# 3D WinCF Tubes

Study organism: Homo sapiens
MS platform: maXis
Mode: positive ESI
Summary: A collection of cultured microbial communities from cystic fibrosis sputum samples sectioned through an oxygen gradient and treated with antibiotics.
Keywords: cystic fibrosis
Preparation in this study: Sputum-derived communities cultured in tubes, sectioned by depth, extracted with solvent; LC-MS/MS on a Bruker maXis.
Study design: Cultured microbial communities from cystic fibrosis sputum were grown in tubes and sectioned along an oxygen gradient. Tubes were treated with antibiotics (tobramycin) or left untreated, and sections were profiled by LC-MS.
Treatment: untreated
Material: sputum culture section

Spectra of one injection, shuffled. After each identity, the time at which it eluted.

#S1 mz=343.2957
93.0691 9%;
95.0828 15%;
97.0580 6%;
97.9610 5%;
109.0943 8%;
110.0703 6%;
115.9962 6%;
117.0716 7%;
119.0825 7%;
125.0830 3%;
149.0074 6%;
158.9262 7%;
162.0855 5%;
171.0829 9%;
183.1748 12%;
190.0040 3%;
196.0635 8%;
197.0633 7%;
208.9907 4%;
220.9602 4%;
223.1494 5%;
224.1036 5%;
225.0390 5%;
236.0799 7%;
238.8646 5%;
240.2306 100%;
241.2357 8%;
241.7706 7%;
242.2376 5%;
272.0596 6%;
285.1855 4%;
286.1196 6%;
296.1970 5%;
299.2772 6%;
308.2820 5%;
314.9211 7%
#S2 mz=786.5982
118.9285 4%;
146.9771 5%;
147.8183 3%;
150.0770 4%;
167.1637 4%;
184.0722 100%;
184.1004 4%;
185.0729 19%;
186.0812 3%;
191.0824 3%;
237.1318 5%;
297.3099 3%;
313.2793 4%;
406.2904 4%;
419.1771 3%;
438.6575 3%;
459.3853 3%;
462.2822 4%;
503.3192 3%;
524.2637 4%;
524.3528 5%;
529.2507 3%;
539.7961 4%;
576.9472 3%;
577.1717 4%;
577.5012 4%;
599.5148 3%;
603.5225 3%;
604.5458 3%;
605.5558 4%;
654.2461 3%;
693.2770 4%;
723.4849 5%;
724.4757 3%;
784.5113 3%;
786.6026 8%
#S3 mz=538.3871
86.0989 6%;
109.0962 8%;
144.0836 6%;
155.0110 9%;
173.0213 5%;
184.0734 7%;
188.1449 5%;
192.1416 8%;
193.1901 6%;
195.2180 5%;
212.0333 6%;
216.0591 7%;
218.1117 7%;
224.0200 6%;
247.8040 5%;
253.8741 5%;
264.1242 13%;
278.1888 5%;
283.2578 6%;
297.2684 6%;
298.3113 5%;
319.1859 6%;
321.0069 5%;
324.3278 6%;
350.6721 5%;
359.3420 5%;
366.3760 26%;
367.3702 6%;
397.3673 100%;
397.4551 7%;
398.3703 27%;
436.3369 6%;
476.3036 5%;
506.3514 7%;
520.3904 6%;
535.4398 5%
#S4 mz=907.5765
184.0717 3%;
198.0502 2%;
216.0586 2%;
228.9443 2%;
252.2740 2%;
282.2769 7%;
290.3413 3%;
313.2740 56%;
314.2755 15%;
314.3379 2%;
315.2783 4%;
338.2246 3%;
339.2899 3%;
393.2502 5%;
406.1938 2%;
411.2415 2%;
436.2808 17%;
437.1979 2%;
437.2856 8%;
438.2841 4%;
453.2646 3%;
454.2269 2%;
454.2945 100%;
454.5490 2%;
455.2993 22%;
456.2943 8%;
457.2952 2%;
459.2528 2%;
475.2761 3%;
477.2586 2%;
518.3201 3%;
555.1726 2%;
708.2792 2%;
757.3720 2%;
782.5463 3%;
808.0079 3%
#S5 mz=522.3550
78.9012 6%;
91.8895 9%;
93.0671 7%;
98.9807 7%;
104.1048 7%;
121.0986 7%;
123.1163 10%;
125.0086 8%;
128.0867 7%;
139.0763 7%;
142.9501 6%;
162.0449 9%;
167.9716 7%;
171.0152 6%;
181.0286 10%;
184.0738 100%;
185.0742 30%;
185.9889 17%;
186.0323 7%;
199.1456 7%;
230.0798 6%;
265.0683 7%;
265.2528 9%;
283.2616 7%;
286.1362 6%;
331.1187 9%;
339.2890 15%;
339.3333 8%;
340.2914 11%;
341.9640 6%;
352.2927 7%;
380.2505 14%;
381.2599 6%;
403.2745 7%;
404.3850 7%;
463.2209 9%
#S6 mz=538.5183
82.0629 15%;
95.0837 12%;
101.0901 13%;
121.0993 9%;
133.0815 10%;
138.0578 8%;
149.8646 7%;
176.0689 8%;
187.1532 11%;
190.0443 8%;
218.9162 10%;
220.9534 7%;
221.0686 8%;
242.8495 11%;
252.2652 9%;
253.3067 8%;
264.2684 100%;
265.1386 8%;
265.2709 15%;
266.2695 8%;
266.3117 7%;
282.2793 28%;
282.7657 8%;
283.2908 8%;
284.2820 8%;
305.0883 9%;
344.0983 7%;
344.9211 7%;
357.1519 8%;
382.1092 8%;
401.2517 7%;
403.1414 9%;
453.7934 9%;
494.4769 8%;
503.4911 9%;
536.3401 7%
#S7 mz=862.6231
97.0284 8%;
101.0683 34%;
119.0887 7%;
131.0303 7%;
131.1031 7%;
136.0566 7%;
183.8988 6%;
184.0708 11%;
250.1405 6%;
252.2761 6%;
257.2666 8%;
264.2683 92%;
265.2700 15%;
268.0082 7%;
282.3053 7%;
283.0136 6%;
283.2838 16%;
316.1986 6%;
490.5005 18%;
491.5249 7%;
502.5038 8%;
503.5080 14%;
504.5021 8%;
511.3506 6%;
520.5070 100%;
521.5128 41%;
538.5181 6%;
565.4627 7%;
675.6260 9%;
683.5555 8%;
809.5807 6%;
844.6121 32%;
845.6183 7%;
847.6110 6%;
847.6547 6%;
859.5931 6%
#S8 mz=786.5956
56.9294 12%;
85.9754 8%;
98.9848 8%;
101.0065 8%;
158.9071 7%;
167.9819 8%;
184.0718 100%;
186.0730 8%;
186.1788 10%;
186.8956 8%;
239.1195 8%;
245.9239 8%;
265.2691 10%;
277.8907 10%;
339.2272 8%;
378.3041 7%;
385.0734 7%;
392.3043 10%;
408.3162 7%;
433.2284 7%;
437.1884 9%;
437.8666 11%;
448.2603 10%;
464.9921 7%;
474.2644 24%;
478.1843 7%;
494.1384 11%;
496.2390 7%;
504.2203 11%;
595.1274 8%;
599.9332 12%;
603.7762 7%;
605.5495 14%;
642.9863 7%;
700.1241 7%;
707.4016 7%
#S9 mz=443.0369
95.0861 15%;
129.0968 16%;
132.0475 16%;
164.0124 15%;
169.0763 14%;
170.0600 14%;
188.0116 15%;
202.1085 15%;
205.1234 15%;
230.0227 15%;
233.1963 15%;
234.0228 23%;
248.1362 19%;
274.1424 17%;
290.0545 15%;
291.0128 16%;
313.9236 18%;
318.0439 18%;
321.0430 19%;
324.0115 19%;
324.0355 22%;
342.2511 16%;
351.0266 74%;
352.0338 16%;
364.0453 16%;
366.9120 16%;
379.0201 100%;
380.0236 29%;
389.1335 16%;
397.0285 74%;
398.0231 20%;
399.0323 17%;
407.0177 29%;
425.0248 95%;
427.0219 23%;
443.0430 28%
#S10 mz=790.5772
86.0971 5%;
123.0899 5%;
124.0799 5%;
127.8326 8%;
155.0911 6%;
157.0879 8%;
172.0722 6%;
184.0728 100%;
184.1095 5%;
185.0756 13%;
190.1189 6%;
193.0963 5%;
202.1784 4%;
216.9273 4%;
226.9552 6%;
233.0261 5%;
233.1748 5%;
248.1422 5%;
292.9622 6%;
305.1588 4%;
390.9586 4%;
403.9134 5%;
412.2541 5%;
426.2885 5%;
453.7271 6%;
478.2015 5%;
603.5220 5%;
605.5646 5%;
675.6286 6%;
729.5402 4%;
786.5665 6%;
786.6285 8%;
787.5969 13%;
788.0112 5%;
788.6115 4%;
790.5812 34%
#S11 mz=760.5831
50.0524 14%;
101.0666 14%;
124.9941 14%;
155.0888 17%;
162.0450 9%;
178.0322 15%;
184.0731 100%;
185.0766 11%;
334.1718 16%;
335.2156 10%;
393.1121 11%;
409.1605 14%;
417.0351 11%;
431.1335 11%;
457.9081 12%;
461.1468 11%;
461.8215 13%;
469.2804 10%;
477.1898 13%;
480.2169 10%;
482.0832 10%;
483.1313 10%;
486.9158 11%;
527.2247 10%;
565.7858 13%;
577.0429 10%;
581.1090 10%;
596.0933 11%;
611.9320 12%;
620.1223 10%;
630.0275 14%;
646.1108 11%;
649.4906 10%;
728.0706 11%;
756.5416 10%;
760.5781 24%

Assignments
S1 (343.2957): Composition C19H39N2O3+; not identified further. Likely class: Carboxylic acids and derivatives. RT 5.44 min.
S2 (786.5982): Composition C44H85NO8P+; not identified further. Likely class: Glycerophospholipids. RT 6.89 min.
S3 (538.3871): Composition C27H57NO7P+; not identified further. Likely class: Glycerophospholipids. RT 8.88 min.
S4 (907.5765): Composition C42H89N2O14P2+; not identified further. Likely class: Glycerophospholipids. RT 6.70 min.
S5 (522.3550): Composition C26H53NO7P+; not identified further. Likely class: Glycerophospholipids. RT 6.78 min.
S6 (538.5183): Fragments are those of a ceramide. Mass fits Cer 18:1;O2/16:0, C34H67NO3, as [M+H]+. RT 12.51 min.
S7 (862.6231): C46H87NO13, [M+H]+: Hex2Cer 18:1;O2/16:0 or an isomer (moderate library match). Class: dihexosylceramide. RT 10.41 min.
S8 (786.5956): phosphatidylcholine; PC 36:2; C44H84NO8P; [M+H]+. RT 6.34 min.
S9 (443.0369): Formula only (level 4): C14H13BrF2N8O2, [M+H]+. RT 4.13 min.
S10 (790.5772): Level 3: PC O-38:7 | C46H80NO7P | [M+H]+. RT 12.14 min.
S11 (760.5831): phosphatidylcholine; PC 34:1; C42H82NO8P; [M+H]+. RT 5.70 min.
